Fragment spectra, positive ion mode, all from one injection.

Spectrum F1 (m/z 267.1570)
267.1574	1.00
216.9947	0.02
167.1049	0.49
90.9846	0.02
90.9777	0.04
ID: Composition C13H24NaO4+; not identified further. Elutes at 11.0 min.

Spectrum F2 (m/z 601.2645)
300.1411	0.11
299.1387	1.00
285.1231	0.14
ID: Composition C33H37N4O7+; not identified further. Class: Tetrapyrroles and derivatives. Elutes at 11.0 min.

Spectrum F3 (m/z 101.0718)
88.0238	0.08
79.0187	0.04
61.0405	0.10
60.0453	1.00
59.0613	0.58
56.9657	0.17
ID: Composition C4H9N2O+; not identified further. Elutes at 11.0 min.

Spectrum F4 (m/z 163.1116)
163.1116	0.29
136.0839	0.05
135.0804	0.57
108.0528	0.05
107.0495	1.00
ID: Composition C11H15O+; not identified further. Elutes at 11.1 min.
Chance of each structure for C11H16O2 [M+H-H2O]+: 1-(4-ethoxyphenyl)propan-1-ol, CCOc1ccc(C(O)CC)cc1 0.18 | other 0.82

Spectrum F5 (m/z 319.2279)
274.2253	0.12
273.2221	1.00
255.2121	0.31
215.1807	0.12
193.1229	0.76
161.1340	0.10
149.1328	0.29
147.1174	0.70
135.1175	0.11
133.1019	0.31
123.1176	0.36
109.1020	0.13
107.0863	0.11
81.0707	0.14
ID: Composition C20H31O3+; not identified further. Elutes at 11.3 min.

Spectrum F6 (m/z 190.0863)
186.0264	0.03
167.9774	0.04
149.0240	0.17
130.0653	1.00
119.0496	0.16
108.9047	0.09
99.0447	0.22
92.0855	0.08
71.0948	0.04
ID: Likely formula C11H11NO2 ([M+H]+, ion C11H12NO2+). Elutes at 11.5 min.

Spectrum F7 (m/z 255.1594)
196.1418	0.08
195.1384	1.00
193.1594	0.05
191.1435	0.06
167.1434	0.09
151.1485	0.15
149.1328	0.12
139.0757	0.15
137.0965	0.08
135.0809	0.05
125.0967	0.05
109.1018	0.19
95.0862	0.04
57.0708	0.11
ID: Likely formula C14H22O4 ([M+H]+, ion C14H23O4+). Elutes at 11.7 min.

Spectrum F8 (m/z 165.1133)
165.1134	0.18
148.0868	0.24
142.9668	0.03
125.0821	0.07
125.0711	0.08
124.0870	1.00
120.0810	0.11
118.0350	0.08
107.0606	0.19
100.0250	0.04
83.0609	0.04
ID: Composition C8H13N4+; not identified further. Elutes at 11.8 min.

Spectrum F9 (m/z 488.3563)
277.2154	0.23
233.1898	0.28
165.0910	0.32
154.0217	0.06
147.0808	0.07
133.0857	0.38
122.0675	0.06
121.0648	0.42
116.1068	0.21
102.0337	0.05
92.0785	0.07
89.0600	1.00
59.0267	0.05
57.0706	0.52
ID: Composition C26H50NO7+; not identified further. Elutes at 11.9 min.

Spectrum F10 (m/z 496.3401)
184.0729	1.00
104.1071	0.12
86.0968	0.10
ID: Fragments are those of a lysophosphatidylcholine. Mass fits LPC 16:0, C24H50NO7P, as [M+H]+. Elutes at 11.9 min.

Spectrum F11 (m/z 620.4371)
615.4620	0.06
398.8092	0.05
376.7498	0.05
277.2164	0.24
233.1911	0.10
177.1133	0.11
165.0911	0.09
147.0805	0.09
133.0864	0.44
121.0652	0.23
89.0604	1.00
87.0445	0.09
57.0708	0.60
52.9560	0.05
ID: Level 3: related to the [M+NH4]+ ion of Nonoxynol-9, CCCCCCCCCc1ccc(OCCOCCOCCOCCOCCOCCOCCOCCOCCO)cc1, with -CH2 (-14.0157 Da). 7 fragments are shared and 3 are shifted. That gives C32H58O10 ([M+NH4]+). Reads as one CH2 fewer (demethylated form or lower homolog). The link is tentative. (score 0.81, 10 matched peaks). Elutes at 12.0 min.

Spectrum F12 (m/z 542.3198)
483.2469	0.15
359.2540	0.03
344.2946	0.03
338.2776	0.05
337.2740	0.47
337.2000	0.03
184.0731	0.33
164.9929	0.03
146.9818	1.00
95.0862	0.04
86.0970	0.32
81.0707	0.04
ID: Likely formula C26H50NO7P ([M+Na]+, ion C26H50NNaO7P+). Elutes at 12.0 min.

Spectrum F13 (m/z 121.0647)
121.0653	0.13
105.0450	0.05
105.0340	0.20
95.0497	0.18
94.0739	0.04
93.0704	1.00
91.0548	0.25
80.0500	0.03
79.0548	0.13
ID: Composition C8H9O+; not identified further. Possibly formed in the source. Elutes at 12.1 min.

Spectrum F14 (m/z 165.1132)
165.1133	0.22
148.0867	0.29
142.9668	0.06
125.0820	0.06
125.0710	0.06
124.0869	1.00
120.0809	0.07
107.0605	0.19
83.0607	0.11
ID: Composition C8H13N4+; not identified further. Elutes at 12.3 min.

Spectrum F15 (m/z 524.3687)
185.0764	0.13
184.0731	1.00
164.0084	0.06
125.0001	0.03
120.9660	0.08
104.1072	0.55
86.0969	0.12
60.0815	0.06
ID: lysophosphatidylcholine; LPC 18:0; C26H54NO7P; [M+H]+. Branching and the place of the chain on the backbone are not determined. Elutes at 12.4 min.

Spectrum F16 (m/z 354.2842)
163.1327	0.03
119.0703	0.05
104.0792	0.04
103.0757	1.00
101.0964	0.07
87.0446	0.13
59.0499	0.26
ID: Likely formula C17H36O6 ([M+NH4]+, ion C17H40NO6+). Elutes at 12.4 min.
Chance of each structure for C17H36O6 [M+NH4]+: CCCCOCCOCCOCOCCOCCOCCCC 0.42 | other 0.58

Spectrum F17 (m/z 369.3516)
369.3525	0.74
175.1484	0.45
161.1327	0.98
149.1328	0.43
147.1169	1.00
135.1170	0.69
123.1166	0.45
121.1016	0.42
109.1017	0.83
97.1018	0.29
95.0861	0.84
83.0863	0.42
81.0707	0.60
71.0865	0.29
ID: Composition C27H45+; not identified further. Elutes at 12.5 min.

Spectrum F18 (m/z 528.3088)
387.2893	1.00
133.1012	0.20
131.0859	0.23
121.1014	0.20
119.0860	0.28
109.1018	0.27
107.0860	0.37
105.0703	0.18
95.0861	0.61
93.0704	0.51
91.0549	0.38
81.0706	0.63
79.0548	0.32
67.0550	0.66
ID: lysophosphatidylethanolamine; LPE 22:5; C27H46NO7P; [M+H]+. Elutes at 12.5 min.

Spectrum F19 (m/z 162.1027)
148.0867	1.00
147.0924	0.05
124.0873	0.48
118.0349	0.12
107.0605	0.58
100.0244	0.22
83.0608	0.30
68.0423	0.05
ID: Composition C9H12N3+; not identified further. Elutes at 12.5 min.

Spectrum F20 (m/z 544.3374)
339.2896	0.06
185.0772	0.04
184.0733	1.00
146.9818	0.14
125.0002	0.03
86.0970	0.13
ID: Composition C26H52NNaO7P+; not identified further. Elutes at 12.6 min.

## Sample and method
Source: Equus caballus
Sample metadata: material: blood plasma; health: equine metabolic syndrome (EMS treated group); method: dd-MS2 acquisition
Data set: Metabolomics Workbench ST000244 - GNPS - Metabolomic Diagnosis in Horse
Keywords: Metabolomics Workbench, ST000244, comparison
